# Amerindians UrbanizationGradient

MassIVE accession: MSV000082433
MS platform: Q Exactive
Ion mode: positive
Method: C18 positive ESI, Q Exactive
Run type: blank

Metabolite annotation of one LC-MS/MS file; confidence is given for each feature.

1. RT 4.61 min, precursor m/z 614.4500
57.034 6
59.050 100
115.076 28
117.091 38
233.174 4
Ion C30H64NO11+, likely [M+NH4]+ of C30H60O11; structure open.
Fragment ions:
233.174 = C12H25O4+
117.091 = C6H13O2+
115.076 = C6H11O2+
59.050 = C3H7O+
57.034 = C3H5O+
Ranked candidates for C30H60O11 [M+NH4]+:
CC(O)COC(C)COC(C)COC(C)COC(C)COC(C)COC(C)COC(C)COC(C)COCC1CO1 (in silico) (0.16)
CC(CO)OCC(C)OCC(C)OCC(C)OCC(C)OCC(C)OCC(C)OCC(C)OCC(C)OCC1CO1 (in silico) (0.06)
other (0.78)

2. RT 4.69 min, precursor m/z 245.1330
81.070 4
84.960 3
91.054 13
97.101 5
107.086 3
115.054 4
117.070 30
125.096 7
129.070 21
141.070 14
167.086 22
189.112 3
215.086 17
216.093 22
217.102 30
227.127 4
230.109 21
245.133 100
Ion formula C19H17+; adduct and structure open.
Fragment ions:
245.133 = C19H17+ (precursor)
230.109 = C18H14+•
217.102 = C17H13+ loss of C2H4
216.093 = C17H12+•
215.086 = C17H11+ loss of C2H6
167.086 = C13H11+ loss of C6H6
141.070 = C11H9+
129.070 = C10H9+
117.070 = C9H9+
115.054 = C9H7+
107.086 = C8H11+
91.054 = C7H7+
81.070 = C6H9+

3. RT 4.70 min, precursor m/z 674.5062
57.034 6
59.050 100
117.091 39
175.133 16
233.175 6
C33H68O12, seen as [M+NH4]+; assigned to PPG (11), CC(O)COC(C)COC(C)COC(C)COC(C)COC(C)COC(C)COC(C)COC(C)COC(C)COC(C)CO. Likely class: Organooxygen compounds.
Fragment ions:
233.175 = C12H25O4+
175.133 = C9H19O3+
117.091 = C6H13O2+
59.050 = C3H7O+
57.034 = C3H5O+
Ranked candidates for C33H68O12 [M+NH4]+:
PPG (11), CC(O)COC(C)COC(C)COC(C)COC(C)COC(C)COC(C)COC(C)COC(C)COC(C)COC(C)CO (0.94)
other (0.06)

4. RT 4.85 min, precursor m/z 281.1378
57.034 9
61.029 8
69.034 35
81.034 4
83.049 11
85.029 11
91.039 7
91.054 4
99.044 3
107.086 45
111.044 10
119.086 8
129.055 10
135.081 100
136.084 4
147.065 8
Ion formula C15H21O5+; adduct and structure open.
Fragment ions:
147.065 = C6H11O4+
135.081 = C9H11O+
129.055 = C6H9O3+
119.086 = C9H11+
111.044 = C6H7O2+
107.086 = C8H11+
91.054 = C7H7+
91.039 = C3H7O3+
85.029 = C4H5O2+
83.049 = C5H7O+
81.034 = C5H5O+
69.034 = C4H5O+
61.029 = C2H5O2+
57.034 = C3H5O+
Ranked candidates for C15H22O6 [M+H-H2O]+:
Cc1ccc(C2OC(CO)C(O)C(C(O)CO)O2)cc1C (0.27)
Cc1ccc(C2OCC(O)C(C(O)C(O)CO)O2)cc1C (0.09)
Cc1ccc(C2OCC(O)C(C(O)C(O)CO)O2)c(C)c1 (0.07)
other (0.57)

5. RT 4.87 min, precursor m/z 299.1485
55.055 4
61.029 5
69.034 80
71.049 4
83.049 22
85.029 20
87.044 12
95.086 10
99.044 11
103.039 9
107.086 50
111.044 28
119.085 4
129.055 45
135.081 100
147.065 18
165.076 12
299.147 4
Ion C15H23O6+, likely [M+H]+ of C15H22O6; structure open.
Fragment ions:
299.147 = C15H23O6+ (precursor)
165.076 = C6H13O5+
147.065 = C6H11O4+
135.081 = C9H11O+
129.055 = C6H9O3+
119.085 = C9H11+
111.044 = C6H7O2+
107.086 = C8H11+
103.039 = C4H7O3+
99.044 = C5H7O2+
95.086 = C7H11+
87.044 = C4H7O2+
85.029 = C4H5O2+
83.049 = C5H7O+
71.049 = C4H7O+
69.034 = C4H5O+
61.029 = C2H5O2+
55.055 = C4H7+
Ranked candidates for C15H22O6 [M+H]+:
Cc1ccc(C2OCC(O)C(C(O)C(O)CO)O2)cc1C (0.14)
Cc1ccc(C2OC(CO)C(O)C(C(O)CO)O2)cc1C (0.11)
Cc1ccc(C2OCC(O)C(C(O)C(O)CO)O2)c(C)c1 (0.05)
other (0.70)

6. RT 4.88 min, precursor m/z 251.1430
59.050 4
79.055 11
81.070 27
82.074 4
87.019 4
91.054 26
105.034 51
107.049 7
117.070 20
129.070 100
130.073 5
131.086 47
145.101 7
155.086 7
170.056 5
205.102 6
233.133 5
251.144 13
Ion formula C18H19O+; adduct and structure open.
Fragment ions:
251.144 = C18H19O+ (precursor)
233.133 = C18H17+ loss of H2O
205.102 = C16H13+ loss of C2H6O
155.086 = C12H11+ loss of C6H8O
145.101 = C11H13+
131.086 = C10H11+
129.070 = C10H9+
117.070 = C9H9+
107.049 = C7H7O+
105.034 = C7H5O+
91.054 = C7H7+
81.070 = C6H9+
79.055 = C6H7+
59.050 = C3H7O+

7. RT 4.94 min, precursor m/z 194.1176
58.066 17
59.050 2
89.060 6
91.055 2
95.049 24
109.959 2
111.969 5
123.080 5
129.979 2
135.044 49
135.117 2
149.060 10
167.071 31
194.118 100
Ion formula C11H16NO2+; adduct and structure open.
Fragment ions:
194.118 = C11H16NO2+ (precursor)
149.060 = C9H9O2+ loss of C2H7N
135.117 = C10H15+ loss of CHNO2
135.044 = C8H7O2+ loss of C3H9N
123.080 = C8H11O+ loss of C3H5NO
95.049 = C6H7O+ loss of C5H9NO
58.066 = C3H8N+

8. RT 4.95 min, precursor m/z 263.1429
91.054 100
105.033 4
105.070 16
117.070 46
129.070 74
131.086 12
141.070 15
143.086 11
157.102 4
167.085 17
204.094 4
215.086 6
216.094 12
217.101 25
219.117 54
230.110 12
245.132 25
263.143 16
Ion formula C19H19O+; adduct and structure open.
Fragment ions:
263.143 = C19H19O+ (precursor)
245.132 = C19H17+ loss of H2O
230.110 = C18H14+•
219.117 = C17H15+ loss of C2H4O
217.101 = C17H13+ loss of C2H6O
216.094 = C17H12+•
215.086 = C17H11+ loss of C2H8O
167.085 = C13H11+ loss of C6H8O
157.102 = C12H13+
143.086 = C11H11+
141.070 = C11H9+
131.086 = C10H11+
129.070 = C10H9+
117.070 = C9H9+
105.070 = C8H9+
105.033 = C7H5O+
91.054 = C7H7+

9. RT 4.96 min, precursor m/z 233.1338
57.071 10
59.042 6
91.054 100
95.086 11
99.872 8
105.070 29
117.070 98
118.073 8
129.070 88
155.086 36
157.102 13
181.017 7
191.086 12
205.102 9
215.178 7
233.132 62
Ion formula C18H17+; adduct and structure open.
Fragment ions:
233.132 = C18H17+ (precursor)
205.102 = C16H13+ loss of C2H4
191.086 = C15H11+ loss of C3H6
157.102 = C12H13+ loss of C6H4
155.086 = C12H11+ loss of C6H6
129.070 = C10H9+
117.070 = C9H9+
105.070 = C8H9+
95.086 = C7H11+
91.054 = C7H7+
57.071 = C4H9+

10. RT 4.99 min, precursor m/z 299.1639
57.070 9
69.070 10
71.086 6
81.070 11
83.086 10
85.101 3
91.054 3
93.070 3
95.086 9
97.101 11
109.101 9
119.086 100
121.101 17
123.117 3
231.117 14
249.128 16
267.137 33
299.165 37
Precursor ion composition C19H23O3+; no structure assigned.
Fragment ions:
299.165 = C19H23O3+ (precursor)
267.137 = C18H19O2+ loss of CH4O
249.128 = C18H17O+ loss of CH6O2
231.117 = C18H15+ loss of CH8O3
121.101 = C9H13+
119.086 = C9H11+
109.101 = C8H13+
97.101 = C7H13+
95.086 = C7H11+
83.086 = C6H11+
81.070 = C6H9+
71.086 = C5H11+
69.070 = C5H9+
57.070 = C4H9+

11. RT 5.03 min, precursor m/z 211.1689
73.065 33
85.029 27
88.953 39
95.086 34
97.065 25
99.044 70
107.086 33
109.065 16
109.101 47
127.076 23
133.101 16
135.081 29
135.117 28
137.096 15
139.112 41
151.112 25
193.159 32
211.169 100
Level 4: C13H23O2+.
Fragment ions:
211.169 = C13H23O2+ (precursor)
193.159 = C13H21O+ loss of H2O
151.112 = C10H15O+ loss of C3H8O
139.112 = C9H15O+ loss of C4H8O
137.096 = C9H13O+ loss of C4H10O
135.117 = C10H15+ loss of C3H8O2
133.101 = C10H13+ loss of C3H10O2
127.076 = C7H11O2+ loss of C6H12
109.101 = C8H13+
109.065 = C7H9O+
107.086 = C8H11+
99.044 = C5H7O2+
97.065 = C6H9O+
95.086 = C7H11+
85.029 = C4H5O2+
73.065 = C4H9O+

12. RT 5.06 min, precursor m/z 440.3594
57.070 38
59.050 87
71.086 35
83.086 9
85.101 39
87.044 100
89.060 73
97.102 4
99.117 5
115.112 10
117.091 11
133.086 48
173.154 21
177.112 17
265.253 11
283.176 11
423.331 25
Ion C22H50NO7+, likely [M+NH4]+ of C22H46O7; structure open.
Fragment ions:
423.331 = C22H47O7+ loss of NH3
283.176 = C12H27O7+
177.112 = C8H17O4+
173.154 = C10H21O2+
133.086 = C6H13O3+
117.091 = C6H13O2+
115.112 = C7H15O+
99.117 = C7H15+
89.060 = C4H9O2+
87.044 = C4H7O2+
85.101 = C6H13+
83.086 = C6H11+
71.086 = C5H11+
59.050 = C3H7O+
57.070 = C4H9+
Ranked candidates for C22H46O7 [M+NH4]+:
CCCCCCCCCCOCCOCCOCCOCCOCCOCCO (0.44)
CC(C)CCCCCCCOCCOCCOCCOCCOCCOCCO (0.07)
other (0.49)

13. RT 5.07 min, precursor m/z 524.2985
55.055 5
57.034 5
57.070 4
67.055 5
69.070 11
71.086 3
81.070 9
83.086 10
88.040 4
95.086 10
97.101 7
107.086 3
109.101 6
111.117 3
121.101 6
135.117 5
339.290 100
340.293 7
Ion formula C24H47NO9P+; adduct and structure open.
Fragment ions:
339.290 = C21H39O3+
135.117 = C10H15+
121.101 = C9H13+
109.101 = C8H13+
97.101 = C7H13+
95.086 = C7H11+
88.040 = C3H6NO2+
83.086 = C6H11+
81.070 = C6H9+
69.070 = C5H9+
67.055 = C5H7+
57.070 = C4H9+
57.034 = C3H5O+
55.055 = C4H7+

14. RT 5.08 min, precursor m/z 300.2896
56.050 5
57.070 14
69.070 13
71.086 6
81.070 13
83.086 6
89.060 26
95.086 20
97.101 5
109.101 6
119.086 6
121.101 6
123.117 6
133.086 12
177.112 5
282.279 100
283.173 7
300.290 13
Ion C18H38NO2+, likely [M+H]+ of C18H37NO2; structure open.
Fragment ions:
300.290 = C18H38NO2+ (precursor)
282.279 = C18H36NO+ loss of H2O
123.117 = C9H15+
121.101 = C9H13+
119.086 = C9H11+
109.101 = C8H13+
97.101 = C7H13+
95.086 = C7H11+
83.086 = C6H11+
81.070 = C6H9+
71.086 = C5H11+
69.070 = C5H9+
57.070 = C4H9+
56.050 = C3H6N+

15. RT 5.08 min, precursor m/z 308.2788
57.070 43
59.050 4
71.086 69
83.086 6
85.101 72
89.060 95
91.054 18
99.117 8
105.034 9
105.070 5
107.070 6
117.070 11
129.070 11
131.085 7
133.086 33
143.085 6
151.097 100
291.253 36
Ion C16H38NO4+, likely [M+NH4]+ of C16H34O4; structure open.
Fragment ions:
291.253 = C16H35O4+ loss of NH3
151.097 = C6H15O4+
107.070 = C4H11O3+
105.070 = C8H9+
99.117 = C7H15+
91.054 = C7H7+
85.101 = C6H13+
83.086 = C6H11+
71.086 = C5H11+
59.050 = C3H7O+
57.070 = C4H9+
Ranked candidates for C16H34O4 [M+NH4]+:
2-[2-(2-decoxyethoxy)ethoxy]ethanol, CCCCCCCCCCOCCOCCOCCO (0.49)
2-[2-[2-(8-methylnonoxy)ethoxy]ethoxy]ethanol, CC(C)CCCCCCCOCCOCCOCCO (0.14)
2-[2-[2-(3-methylnonoxy)ethoxy]ethoxy]ethanol, CCCCCCC(C)CCOCCOCCOCCO (0.06)
2-[2-[2-(7-methylnonoxy)ethoxy]ethoxy]ethanol, CCC(C)CCCCCCOCCOCCOCCO (0.04)
other (0.27)

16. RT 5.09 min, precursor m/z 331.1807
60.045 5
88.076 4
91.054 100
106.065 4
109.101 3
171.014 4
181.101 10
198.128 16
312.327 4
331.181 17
Ion C22H23N2O+, likely [M+H]+ of C22H22N2O; structure open.
Fragment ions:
331.181 = C22H23N2O+ (precursor)
198.128 = C14H16N+
181.101 = C14H13+
91.054 = C7H7+
60.045 = C2H6NO+

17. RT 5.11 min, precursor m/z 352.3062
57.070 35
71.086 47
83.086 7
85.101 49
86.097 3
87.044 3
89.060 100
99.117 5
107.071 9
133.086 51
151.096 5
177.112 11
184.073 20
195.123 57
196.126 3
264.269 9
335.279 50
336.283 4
Ion C18H42NO5+, likely [M+NH4]+ of C18H38O5; structure open.
Fragment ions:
335.279 = C18H39O5+ loss of NH3
195.123 = C8H19O5+
151.096 = C6H15O4+
107.071 = C4H11O3+
99.117 = C7H15+
85.101 = C6H13+
83.086 = C6H11+
71.086 = C5H11+
57.070 = C4H9+
Ranked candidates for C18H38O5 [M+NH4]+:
2-[2-[2-(2-decoxyethoxy)ethoxy]ethoxy]ethanol, CCCCCCCCCCOCCOCCOCCOCCO (0.37)
2-[2-[2-[2-(8-methylnonoxy)ethoxy]ethoxy]ethoxy]ethanol, CC(C)CCCCCCCOCCOCCOCCOCCO (0.05)
other (0.58)

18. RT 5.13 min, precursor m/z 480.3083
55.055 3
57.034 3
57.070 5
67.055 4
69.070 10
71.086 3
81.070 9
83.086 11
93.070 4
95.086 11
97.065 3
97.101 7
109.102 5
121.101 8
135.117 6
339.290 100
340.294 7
lysophosphatidylethanolamine; LPE 18:1; C23H46NO7P; [M+H]+. The chain is known only by its carbons and double bonds.
Fragment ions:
339.290 = C21H39O3+
135.117 = C10H15+
121.101 = C9H13+
109.102 = C8H13+
97.101 = C7H13+
95.086 = C7H11+
83.086 = C6H11+
81.070 = C6H9+
69.070 = C5H9+
57.070 = C4H9+

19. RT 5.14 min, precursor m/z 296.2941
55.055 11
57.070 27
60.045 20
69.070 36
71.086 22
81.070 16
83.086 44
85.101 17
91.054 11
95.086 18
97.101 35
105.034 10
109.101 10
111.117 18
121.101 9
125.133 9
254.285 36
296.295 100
Ion formula C19H38NO+; adduct and structure open.
Fragment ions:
296.295 = C19H38NO+ (precursor)
254.285 = C17H36N+ loss of C2H2O
125.133 = C9H17+
121.101 = C9H13+
111.117 = C8H15+
109.101 = C8H13+
97.101 = C7H13+
95.086 = C7H11+
91.054 = C7H7+
85.101 = C6H13+
83.086 = C6H11+
81.070 = C6H9+
71.086 = C5H11+
69.070 = C5H9+
60.045 = C2H6NO+
57.070 = C4H9+
55.055 = C4H7+

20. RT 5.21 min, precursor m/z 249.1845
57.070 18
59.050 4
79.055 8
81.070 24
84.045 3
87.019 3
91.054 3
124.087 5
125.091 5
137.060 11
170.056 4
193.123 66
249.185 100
Ion C16H25O2+, likely [M+H]+ of C16H24O2; structure open.
Fragment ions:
249.185 = C16H25O2+ (precursor)
193.123 = C12H17O2+ loss of C4H8
137.060 = C8H9O2+
91.054 = C7H7+
81.070 = C6H9+
79.055 = C6H7+
59.050 = C3H7O+
57.070 = C4H9+
Ranked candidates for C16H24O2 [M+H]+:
3',5'-Bis(tert-butyl)-4'-hydroxyacetophenone, CC(=O)c1cc(C(C)(C)C)c(O)c(C(C)(C)C)c1 (0.36)
other (0.64)
